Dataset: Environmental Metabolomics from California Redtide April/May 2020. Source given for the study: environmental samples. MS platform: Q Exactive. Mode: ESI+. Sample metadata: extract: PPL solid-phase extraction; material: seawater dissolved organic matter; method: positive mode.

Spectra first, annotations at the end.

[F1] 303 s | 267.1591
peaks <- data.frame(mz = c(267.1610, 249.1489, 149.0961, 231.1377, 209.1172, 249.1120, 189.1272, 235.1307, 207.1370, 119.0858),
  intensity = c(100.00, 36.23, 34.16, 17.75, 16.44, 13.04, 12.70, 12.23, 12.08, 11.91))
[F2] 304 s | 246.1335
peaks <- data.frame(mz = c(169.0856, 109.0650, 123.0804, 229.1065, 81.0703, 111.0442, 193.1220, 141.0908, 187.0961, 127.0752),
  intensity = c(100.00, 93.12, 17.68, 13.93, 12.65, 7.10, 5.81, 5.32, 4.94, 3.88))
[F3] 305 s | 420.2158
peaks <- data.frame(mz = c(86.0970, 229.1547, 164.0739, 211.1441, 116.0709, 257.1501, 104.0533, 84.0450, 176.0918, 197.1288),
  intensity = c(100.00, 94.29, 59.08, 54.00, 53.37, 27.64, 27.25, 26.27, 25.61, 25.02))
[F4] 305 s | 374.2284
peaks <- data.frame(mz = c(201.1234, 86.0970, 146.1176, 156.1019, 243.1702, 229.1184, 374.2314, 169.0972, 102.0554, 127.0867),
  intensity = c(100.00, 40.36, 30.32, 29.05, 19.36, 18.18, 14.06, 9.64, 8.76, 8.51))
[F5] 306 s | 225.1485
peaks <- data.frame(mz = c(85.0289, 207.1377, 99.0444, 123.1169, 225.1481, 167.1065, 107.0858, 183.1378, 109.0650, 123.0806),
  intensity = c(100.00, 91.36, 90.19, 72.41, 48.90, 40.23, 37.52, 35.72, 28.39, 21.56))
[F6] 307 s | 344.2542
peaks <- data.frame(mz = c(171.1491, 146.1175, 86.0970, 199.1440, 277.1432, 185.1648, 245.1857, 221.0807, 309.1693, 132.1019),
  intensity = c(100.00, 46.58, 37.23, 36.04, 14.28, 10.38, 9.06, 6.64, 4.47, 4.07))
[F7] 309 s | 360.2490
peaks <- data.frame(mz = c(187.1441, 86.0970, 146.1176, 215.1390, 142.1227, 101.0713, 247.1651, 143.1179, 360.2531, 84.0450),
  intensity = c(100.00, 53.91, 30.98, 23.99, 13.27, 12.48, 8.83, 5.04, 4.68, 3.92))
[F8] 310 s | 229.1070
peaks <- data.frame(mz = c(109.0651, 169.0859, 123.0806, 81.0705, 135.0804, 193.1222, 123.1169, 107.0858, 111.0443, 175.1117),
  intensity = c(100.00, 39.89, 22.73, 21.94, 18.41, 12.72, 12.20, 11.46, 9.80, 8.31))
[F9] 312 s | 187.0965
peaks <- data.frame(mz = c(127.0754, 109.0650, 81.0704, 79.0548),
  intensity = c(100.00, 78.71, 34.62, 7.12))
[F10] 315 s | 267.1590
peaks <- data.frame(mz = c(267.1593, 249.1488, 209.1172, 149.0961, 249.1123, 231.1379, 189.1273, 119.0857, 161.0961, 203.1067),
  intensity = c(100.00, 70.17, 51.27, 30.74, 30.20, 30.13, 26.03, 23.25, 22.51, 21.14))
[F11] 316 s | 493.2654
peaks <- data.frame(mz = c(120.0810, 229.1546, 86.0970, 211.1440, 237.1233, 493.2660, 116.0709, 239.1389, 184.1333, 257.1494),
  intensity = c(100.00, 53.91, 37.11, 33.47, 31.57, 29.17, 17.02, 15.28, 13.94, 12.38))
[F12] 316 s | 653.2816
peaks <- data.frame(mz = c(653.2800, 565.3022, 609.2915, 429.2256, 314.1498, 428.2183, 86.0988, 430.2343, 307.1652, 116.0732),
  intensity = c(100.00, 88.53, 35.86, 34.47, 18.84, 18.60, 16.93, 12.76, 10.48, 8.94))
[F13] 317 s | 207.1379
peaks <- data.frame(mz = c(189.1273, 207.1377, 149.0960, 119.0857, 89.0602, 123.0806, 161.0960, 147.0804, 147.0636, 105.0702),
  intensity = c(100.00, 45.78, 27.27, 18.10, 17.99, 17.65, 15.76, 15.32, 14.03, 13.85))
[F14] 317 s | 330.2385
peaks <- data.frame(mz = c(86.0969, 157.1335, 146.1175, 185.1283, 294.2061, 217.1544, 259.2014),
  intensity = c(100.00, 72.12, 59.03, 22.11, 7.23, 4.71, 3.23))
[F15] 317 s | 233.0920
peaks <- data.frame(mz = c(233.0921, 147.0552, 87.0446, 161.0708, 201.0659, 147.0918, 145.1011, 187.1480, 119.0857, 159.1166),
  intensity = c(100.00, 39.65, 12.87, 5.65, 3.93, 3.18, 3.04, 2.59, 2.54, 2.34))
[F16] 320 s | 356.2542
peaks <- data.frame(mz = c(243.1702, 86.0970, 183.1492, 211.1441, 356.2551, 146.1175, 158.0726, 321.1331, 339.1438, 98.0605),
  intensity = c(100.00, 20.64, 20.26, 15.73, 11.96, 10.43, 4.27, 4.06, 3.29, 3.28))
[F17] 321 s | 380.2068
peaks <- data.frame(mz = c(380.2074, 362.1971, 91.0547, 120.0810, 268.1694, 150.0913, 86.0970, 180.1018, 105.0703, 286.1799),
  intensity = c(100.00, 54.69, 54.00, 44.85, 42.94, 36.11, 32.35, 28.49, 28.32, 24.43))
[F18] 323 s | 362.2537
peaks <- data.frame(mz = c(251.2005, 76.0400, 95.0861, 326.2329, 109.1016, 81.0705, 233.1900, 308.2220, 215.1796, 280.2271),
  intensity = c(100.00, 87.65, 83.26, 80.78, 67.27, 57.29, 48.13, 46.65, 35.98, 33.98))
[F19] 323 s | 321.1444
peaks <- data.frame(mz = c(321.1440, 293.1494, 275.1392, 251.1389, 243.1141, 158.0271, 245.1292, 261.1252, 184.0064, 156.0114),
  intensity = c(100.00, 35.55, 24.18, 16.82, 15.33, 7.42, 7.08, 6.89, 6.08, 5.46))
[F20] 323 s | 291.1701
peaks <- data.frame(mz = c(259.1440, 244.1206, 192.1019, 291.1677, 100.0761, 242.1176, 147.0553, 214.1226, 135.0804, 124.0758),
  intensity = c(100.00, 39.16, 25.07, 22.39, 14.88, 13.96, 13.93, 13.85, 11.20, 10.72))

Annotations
F1 (267.1591): Unassigned.
F2 (246.1335): Likely formula C11H16O5 ([M+NH4]+, ion C11H20NO5+).
Fragment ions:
- 229.1065 = C11H17O5+
- 187.0961 = C9H15O4+
- 169.0856 = C9H13O3+
- 141.0908 = C8H13O2+
- 123.0804 = C8H11O+
- 111.0442 = C6H7O2+
- 109.0650 = C7H9O+
- 81.0703 = C6H9+
F3 (420.2158): Likely formula C18H33N3O6S ([M+H]+, ion C18H34N3O6S+).
Fragment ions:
- 257.1501 = C12H21N2O4+
- 229.1547 = C11H21N2O3+
- 211.1441 = C11H19N2O2+
- 197.1288 = C10H17N2O2+
- 176.0918 = C7H14NO4+
- 164.0739 = C6H14NO2S+
- 116.0709 = C5H10NO2+
- 104.0533 = C4H10NS+
- 86.0970 = C5H12N+
- 84.0450 = C4H6NO+
F4 (374.2284): Likely formula C17H31N3O6 ([M+H]+, ion C17H32N3O6+).
Fragment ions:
- 374.2314 = C17H32N3O6+ precursor
- 243.1702 = C12H23N2O3+
- 229.1184 = C10H17N2O4+
- 201.1234 = C9H17N2O3+
- 169.0972 = C8H13N2O2+
- 156.1019 = C8H14NO2+
- 146.1176 = C7H16NO2+
- 127.0867 = C6H11N2O+
- 102.0554 = C4H8NO2+
- 86.0970 = C5H12N+
F5 (225.1485): The ion is C13H21O3+. (p = 1.00).
Fragment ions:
- 225.1481 = C13H21O3+ precursor
- 207.1377 = C13H19O2+
- 183.1378 = C11H19O2+
- 167.1065 = C10H15O2+
- 123.1169 = C9H15+
- 123.0806 = C8H11O+
- 109.0650 = C7H9O+
- 107.0858 = C8H11+
- 99.0444 = C5H7O2+
- 85.0289 = C4H5O2+
F6 (344.2542): Likely formula C17H33N3O4 ([M+H]+, ion C17H34N3O4+).
Fragment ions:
- 245.1857 = C12H25N2O3+
- 199.1440 = C10H19N2O2+
- 185.1648 = C10H21N2O+
- 171.1491 = C9H19N2O+
- 146.1175 = C7H16NO2+
- 132.1019 = C6H14NO2+
- 86.0970 = C5H12N+
F7 (360.2490): Likely formula C17H33N3O5 ([M+H]+, ion C17H34N3O5+).
Fragment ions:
- 360.2531 = C17H34N3O5+ precursor
- 247.1651 = C11H23N2O4+
- 215.1390 = C10H19N2O3+
- 187.1441 = C9H19N2O2+
- 146.1176 = C7H16NO2+
- 143.1179 = C7H15N2O+
- 142.1227 = C8H16NO+
- 101.0713 = C4H9N2O+
- 86.0970 = C5H12N+
F8 (229.1070): Likely formula C11H16O5 ([M+H]+, ion C11H17O5+).
Fragment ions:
- 169.0859 = C9H13O3+
- 123.1169 = C9H15+
- 123.0806 = C8H11O+
- 111.0443 = C6H7O2+
- 109.0651 = C7H9O+
- 107.0858 = C8H11+
- 81.0705 = C6H9+
F9 (187.0965): Likely formula C9H14O4 ([M+H]+, ion C9H15O4+). (p = 0.95).
Fragment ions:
- 127.0754 = C7H11O2+
- 109.0650 = C7H9O+
- 81.0704 = C6H9+
- 79.0548 = C6H7+
F10 (267.1590): The ion is C15H23O4+. (p = 1.00).
Fragment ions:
- 267.1593 = C15H23O4+ precursor
- 249.1488 = C15H21O3+
- 231.1379 = C15H19O2+
- 209.1172 = C12H17O3+
- 203.1067 = C13H15O2+
- 189.1273 = C13H17O+
- 161.0961 = C11H13O+
- 149.0961 = C10H13O+
- 119.0857 = C9H11+
F11 (493.2654): Likely formula C24H36N4O7 ([M+H]+, ion C24H37N4O7+). (p = 0.94).
Fragment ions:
- 493.2660 = C24H37N4O7+ precursor
- 257.1494 = C12H21N2O4+
- 239.1389 = C12H19N2O3+
- 237.1233 = C12H17N2O3+
- 229.1546 = C11H21N2O3+
- 211.1440 = C11H19N2O2+
- 184.1333 = C10H18NO2+
- 120.0810 = C8H10N+
- 116.0709 = C5H10NO2+
- 86.0970 = C5H12N+
F12 (653.2816): Unassigned.
F13 (207.1379): The ion is C13H19O2+. May be an in-source fragment.
Fragment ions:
- 207.1377 = C13H19O2+ precursor
- 189.1273 = C13H17O+
- 161.0960 = C11H13O+
- 149.0960 = C10H13O+
- 147.0804 = C10H11O+
- 123.0806 = C8H11O+
- 119.0857 = C9H11+
- 105.0702 = C8H9+
F14 (330.2385): Likely formula C16H31N3O4 ([M+H]+, ion C16H32N3O4+).
Fragment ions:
- 217.1544 = C10H21N2O3+
- 185.1283 = C9H17N2O2+
- 157.1335 = C8H17N2O+
- 146.1175 = C7H16NO2+
- 86.0969 = C5H12N+
F15 (233.0920): Likely formula C12H12N2O3 ([M+H]+, ion C12H13N2O3+).
Fragment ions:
- 233.0921 = C12H13N2O3+ precursor
- 201.0659 = C11H9N2O2+
- 161.0708 = C9H9N2O+
- 147.0918 = C9H11N2+
- 147.0552 = C8H7N2O+
- 119.0857 = C9H11+
- 87.0446 = C4H7O2+
Chance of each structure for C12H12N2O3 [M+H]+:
- methyl 3-(4-oxoquinazolin-3-yl)propanoate, COC(=O)CCn1cnc2ccccc2c1=O: 23%
- other: 77%
F16 (356.2542): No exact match. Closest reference: diprotin A, CCC(C)C(N)C(=O)N1CCCC1C(=O)NC(C(=O)O)C(C)CC ([M+H]+ 342.2387), shifted by +14.0157 (+CH2). 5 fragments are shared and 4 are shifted. Formula C18H33N3O4, [M+H]+. The scaffold is a hypothesis.
Fragment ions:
- 356.2551 = C18H34N3O4+ precursor
- 243.1702 = C12H23N2O3+
- 211.1441 = C11H19N2O2+
- 183.1492 = C10H19N2O+
- 146.1175 = C7H16NO2+
- 98.0605 = C5H8NO+
- 86.0970 = C5H12N+
F17 (380.2068): The ion is C20H30NO6+.
Fragment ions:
- 380.2074 = C20H30NO6+ precursor
- 362.1971 = C20H28NO5+
- 286.1799 = C18H24NO2+
- 268.1694 = C18H22NO+
- 180.1018 = C10H14NO2+
- 150.0913 = C9H12NO+
- 120.0810 = C8H10N+
- 105.0703 = C8H9+
- 91.0547 = C7H7+
- 86.0970 = C5H12N+
F18 (362.2537): Likely formula C18H35NO6 ([M+H]+, ion C18H36NO6+).
Fragment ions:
- 326.2329 = C18H32NO4+
- 308.2220 = C18H30NO3+
- 280.2271 = C17H30NO2+
- 251.2005 = C16H27O2+
- 233.1900 = C16H25O+
- 215.1796 = C16H23+
- 109.1016 = C8H13+
- 95.0861 = C7H11+
- 81.0705 = C6H9+
- 76.0400 = C2H6NO2+
Chance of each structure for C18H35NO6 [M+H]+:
- O=C(O)CNC(=O)CCCCCCCC(O)C(O)CCCCCCO (in silico): 16%
- other: 84%
F19 (321.1444): The ion is C16H21N2O5+. (p = 0.91).
Fragment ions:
- 321.1440 = C16H21N2O5+ precursor
- 293.1494 = C15H21N2O4+
- 275.1392 = C15H19N2O3+
- 251.1389 = C13H19N2O3+
- 245.1292 = C14H17N2O2+
F20 (291.1701): Likely formula C16H22N2O3 ([M+H]+, ion C16H23N2O3+).
Fragment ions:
- 291.1677 = C16H23N2O3+ precursor
- 259.1440 = C15H19N2O2+
- 244.1206 = C14H16N2O2+•
- 242.1176 = C15H16NO2+
- 214.1226 = C14H16NO+
- 192.1019 = C11H14NO2+
- 147.0553 = C8H7N2O+
- 124.0758 = C7H10NO+
- 100.0761 = C5H10NO+
